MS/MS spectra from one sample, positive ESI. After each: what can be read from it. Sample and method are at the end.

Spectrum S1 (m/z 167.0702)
84.9377	7
84.9598	69
95.0492	100	C6H7O+ (C3H4O2 lost)
102.9482	10
102.9562	4
102.9702	11
115.9640	8
116.9724	4
117.9595	10
121.0284	14	C7H5O2+ (C2H6O lost)
123.0804	6	C8H11O+ (CO2 lost)
125.9642	17
126.9553	13
139.0391	4	C7H7O3+ (C2H4 lost)
142.9669	11
143.9670	7
143.9753	5
144.9659	10
149.0598	19	C9H9O2+ (H2O lost)
167.0703	25	C9H11O3+ (precursor)
Interpretation: Ion formula C9H11O3+; adduct and structure open. Likely class: Benzene and substituted derivatives. Possibly formed in the source. Retention time: 5.6 min.

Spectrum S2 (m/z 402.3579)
283.2630	100	C18H35O2+ (C5H13NO2 lost)
284.2667	11
402.3586	20	C23H48NO4+ (precursor)
Interpretation: Ion formula C23H48NO4+; adduct and structure open. Retention time: 6.6 min.

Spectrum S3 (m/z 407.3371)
89.0598	100
133.0860	48
177.1119	4
195.1228	5	C8H19O5+
239.1499	19	C10H23O6+ (C12H24 lost)
Interpretation: Tentative: Laureth-5 (C22H46O6, [M+H]+), CCCCCCCCCCCCOCCOCCOCCOCCOCCO, or a close isomer. Chain, branch and double-bond positions are not determined. Compound class: Organooxygen compounds. Retention time: 7.0 min.

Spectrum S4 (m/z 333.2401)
50.0047	2
58.0656	12
65.9106	2
91.0544	28	C7H7+
170.9052	2
223.7874	2
240.2678	8
241.2729	3
268.8713	4
286.8851	3
333.2399	100	C19H34NaO3+ (precursor)
Interpretation: Ion formula C19H34NaO3+; adduct and structure open. This ion alone may not settle the call. Retention time: 7.3 min.

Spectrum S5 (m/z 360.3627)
58.0656	25	C3H8N+
91.0543	59	C7H7+
268.2997	30	C18H38N+ (C7H8 lost)
360.3628	100	C25H46N+ (precursor)
Interpretation: Ion formula C25H46N+; adduct and structure open. Likely class: Benzene and substituted derivatives. Retention time: 7.6 min.

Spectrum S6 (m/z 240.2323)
55.0547	14	C4H7+ (C11H23NO lost)
57.0703	12	C4H9+ (C11H21NO lost)
60.0448	23	C2H6NO+ (C13H24 lost)
69.0703	39	C5H9+ (C10H21NO lost)
71.0857	7	C5H11+ (C10H19NO lost)
83.0857	23	C6H11+ (C9H19NO lost)
85.1011	9	C6H13+ (C9H17NO lost)
90.9767	17
97.1012	23	C7H13+ (C8H17NO lost)
111.1168	22	C8H15+ (C7H15NO lost)
125.1321	7	C9H17+ (C6H13NO lost)
144.0681	2
181.0472	3
181.1962	7
198.2216	51	C13H28N+ (C2H2O lost)
199.2247	4
240.2323	100	C15H30NO+ (precursor)
Interpretation: Ion formula C15H30NO+; adduct and structure open. Retention time: 11.8 min.

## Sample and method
Source: Mus musculus
Mass spectrometer: Q Exactive
Preparation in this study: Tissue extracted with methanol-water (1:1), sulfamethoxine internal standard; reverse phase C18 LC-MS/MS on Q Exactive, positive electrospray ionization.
Sex: female
Extract: methanol-water (1:1)
Material: ovary
Method: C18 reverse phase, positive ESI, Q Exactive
Title: ABX 3D Mouse Plates 17-21
